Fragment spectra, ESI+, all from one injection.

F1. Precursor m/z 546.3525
> mz[45.0329]=3
> mz[86.0978]=8
> mz[104.1070]=59 <C5H14NO+>
> mz[109.1000]=4
> mz[124.9990]=4 <C2H6O4P+>
> mz[184.0734]=100 <C5H15NO4P+>
> mz[185.0750]=5
> mz[487.2777]=4
> mz[528.3456]=7 <C28H51NO6P+>
> mz[546.3509]=69 <C28H53NO7P+ (precursor)>
-> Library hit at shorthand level: LPC 20:3 | C28H52NO7P | [M+H]+. The chain is known only by its carbons and double bonds. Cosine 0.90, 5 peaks. Observed at 4.1 min.

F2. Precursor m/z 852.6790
> mz[86.0970]=4 <C5H12N+>
> mz[124.9992]=3 <C2H6O4P+>
> mz[184.0728]=56 <C5H15NO4P+>
> mz[185.0779]=3
> mz[228.0740]=4
> mz[717.1281]=3
> mz[793.5805]=2
> mz[794.6019]=7 <C46H85NO7P+>
> mz[834.5855]=7
> mz[835.6018]=2
> mz[852.6776]=100 <C50H95NO7P+ (precursor)>
-> [M+H]+ of PC O-42:4, C50H94NO7P (rule-based lipid annotation). Observed at 3.9 min.

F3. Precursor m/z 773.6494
> mz[184.0733]=100 <C5H15NO4P+>
> mz[385.2734]=11 <C25H37O3+>
> mz[390.2751]=6 <C20H41NO4P+>
> mz[755.5354]=4
> mz[756.5511]=53
> mz[773.6454]=18 <C44H90N2O6P+ (precursor)>
-> [M+H]+ of SM 39:1;O2, C44H89N2O6P (rule-based lipid annotation). Observed at 5.9 min.

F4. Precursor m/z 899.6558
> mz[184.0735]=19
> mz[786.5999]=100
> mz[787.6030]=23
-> Unassigned. Observed at 4.1 min.

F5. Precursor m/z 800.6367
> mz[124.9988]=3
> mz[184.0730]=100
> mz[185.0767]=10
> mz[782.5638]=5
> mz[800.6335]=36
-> No confident match or formula. Observed at 3.9 min.

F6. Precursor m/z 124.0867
> mz[41.0381]=8 <C3H5+>
> mz[42.0334]=30 <C2H4N+>
> mz[66.0331]=2
> mz[68.0576]=10
> mz[79.0533]=11
> mz[80.0620]=11
> mz[83.0601]=63 <C4H7N2+>
> mz[83.0936]=2
> mz[106.0646]=5
> mz[107.0565]=4
> mz[109.0609]=10
> mz[109.0963]=2
> mz[124.0863]=100 <C6H10N3+ (precursor)>
-> Ion formula C6H10N3+; adduct and structure open. Confidence 1.00. Observed at 5.8 min.

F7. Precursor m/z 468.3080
> mz[45.0341]=3
> mz[81.0719]=4
> mz[86.0956]=11 <C5H12N+>
> mz[89.0601]=12 <C4H9O2+>
> mz[104.1069]=38 <C5H14NO+>
> mz[184.0733]=100 <C5H15NO4P+>
> mz[285.2431]=6 <C17H33O3+>
> mz[450.2977]=8 <C22H45NO6P+>
> mz[468.3071]=42 <C22H47NO7P+ (precursor)>
-> lysophosphatidylcholine; LPC 14:0; C22H46NO7P; [M+H]+. Observed at 4.7 min.

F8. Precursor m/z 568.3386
> mz[104.1071]=100 <C5H14NO+>
> mz[124.9991]=5 <C2H6O4P+>
> mz[184.0734]=89 <C5H15NO4P+>
> mz[412.2093]=3
> mz[517.0685]=4
> mz[550.3256]=7 <C30H49NO6P+>
> mz[551.3317]=9
> mz[568.3362]=85 <C30H51NO7P+ (precursor)>
-> Fragments are those of a lysophosphatidylcholine. Mass fits LPC 22:6, C30H50NO7P, as [M+H]+. Observed at 4.6 min.

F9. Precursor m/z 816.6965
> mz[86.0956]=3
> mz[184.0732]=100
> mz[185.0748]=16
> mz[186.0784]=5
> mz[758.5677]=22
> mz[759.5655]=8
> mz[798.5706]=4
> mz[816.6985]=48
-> Unassigned. Observed at 5.0 min.

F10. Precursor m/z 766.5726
> mz[184.0729]=100 <C5H15NO4P+>
> mz[265.2540]=4
> mz[361.2686]=3
> mz[625.5189]=20
> mz[626.5194]=7
> mz[766.5692]=53 <C44H81NO7P+ (precursor)>
-> Level 3: PC O-36:5 | C44H80NO7P | [M+H]+. Sum composition; the individual chains are not resolved. Observed at 4.2 min.

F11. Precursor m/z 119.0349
> mz[43.0284]=3
> mz[45.0329]=10
> mz[53.0136]=7 <C2HN2+>
> mz[59.0720]=9
> mz[65.0142]=76 <C3HN2+>
> mz[67.0295]=52
> mz[77.0158]=7
> mz[79.0529]=10
> mz[92.0244]=100 <C4H2N3+>
> mz[119.0351]=77 <C5H3N4+ (precursor)>
-> Ion C5H3N4+, likely [M+H]+ of C5H2N4; structure open. Confidence 0.98. Observed at 5.4 min.
Chance of each structure for C5H2N4 [M+H]+: 2,2-dicyanoethylidenecyanamide, N#CN=CC(C#N)C#N (36%); 1H-imidazole-4,5-dicarbonitrile, N#Cc1nc[nH]c1C#N (6%); N#CC(=N)C(=C=N)C#N (in silico) (4%); N#CC(C#N)(C#N)C=N (in silico) (3%); other (51%)

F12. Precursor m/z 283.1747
> mz[45.0339]=100 <C2H5O+>
> mz[71.0849]=7 <C5H11+>
> mz[87.0444]=7 <C4H7O2+>
> mz[89.0597]=83 <C4H9O2+>
> mz[90.0630]=6
> mz[109.1028]=5
> mz[133.0835]=10
> mz[177.0900]=3
-> Hexaethylene glycol, OCCOCCOCCOCCOCCOCCO or a close isomer (C12H26O7, [M+H]+). Confidence 0.94. Observed at 5.8 min.
Chance of each structure for C12H26O7 [M+H]+: Hexaethylene glycol, OCCOCCOCCOCCOCCOCCO (48%); other (52%)

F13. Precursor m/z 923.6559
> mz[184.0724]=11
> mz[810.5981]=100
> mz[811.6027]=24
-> Unassigned. Observed at 4.0 min.

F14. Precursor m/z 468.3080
> mz[41.0392]=4
> mz[60.0795]=10
> mz[86.0964]=4 <C5H12N+>
> mz[89.0595]=8 <C4H9O2+>
> mz[104.1062]=71 <C5H14NO+>
> mz[105.1108]=4
> mz[177.1096]=5
> mz[184.0285]=4
> mz[184.0727]=100 <C5H15NO4P+>
> mz[185.0764]=3
> mz[258.1092]=3
> mz[283.1737]=3
> mz[450.2962]=8 <C22H45NO6P+>
> mz[468.3065]=32 <C22H47NO7P+ (precursor)>
-> Level 3: LPC 14:0 | C22H46NO7P | [M+H]+. Observed at 4.7 min.

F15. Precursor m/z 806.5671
> mz[59.0724]=4
> mz[104.1074]=6 <C5H14NO+>
> mz[124.9998]=4
> mz[184.0730]=100 <C5H15NO4P+>
> mz[185.0771]=4
> mz[341.1253]=4
> mz[537.3410]=6
> mz[661.4633]=6
> mz[806.5678]=94 <C46H81NO8P+ (precursor)>
-> Lipid: PC 38:6 (C46H80NO8P, [M+H]+). Observed at 4.6 min.

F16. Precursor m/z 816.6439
> mz[184.0736]=100 <C5H15NO4P+>
> mz[185.0752]=13
> mz[186.0778]=7
> mz[758.5679]=17 <C42H81NO8P+>
> mz[759.5740]=6
> mz[816.6454]=57 <C46H91NO8P+ (precursor)>
-> Level 3: PC 38:1 | C46H90NO8P | [M+H]+. Sum composition; the individual chains are not resolved. Observed at 4.0 min.

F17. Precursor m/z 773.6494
> mz[184.0729]=100 <C5H15NO4P+>
> mz[185.0765]=4
> mz[756.5521]=48
> mz[773.6467]=16 <C44H90N2O6P+ (precursor)>
-> Fragments are those of a sphingomyelin. Mass fits SM 39:1;O2, C44H89N2O6P, as [M+H]+. Observed at 5.3 min.

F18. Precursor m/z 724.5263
> mz[85.0256]=3
> mz[91.0526]=3
> mz[97.0993]=3
> mz[121.0491]=6 <C4H9O4+>
> mz[123.1135]=4
> mz[129.0664]=6
> mz[150.1351]=3
> mz[175.1355]=4
> mz[184.0704]=7
> mz[203.1810]=8
> mz[243.2082]=4
> mz[361.2743]=100 <C23H37O3+>
> mz[362.2818]=8
> mz[364.2607]=28 <C18H39NO4P+>
> mz[365.2646]=5
> mz[388.2555]=4
> mz[431.3474]=4
> mz[457.2847]=4
> mz[541.4725]=3
> mz[542.4871]=4
> mz[583.5087]=6 <C39H67O3+>
> mz[584.5084]=3
> mz[666.4816]=29 <C38H69NO6P+>
-> Ion formula C41H75NO7P+; adduct and structure open. Likely class: Glycerophospholipids. Confidence 1.00. Observed at 5.5 min.

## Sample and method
Organism: Homo sapiens
Mass spectrometer: 6545 Q-TOF LC/MS
Dose: 10 uL injection
Data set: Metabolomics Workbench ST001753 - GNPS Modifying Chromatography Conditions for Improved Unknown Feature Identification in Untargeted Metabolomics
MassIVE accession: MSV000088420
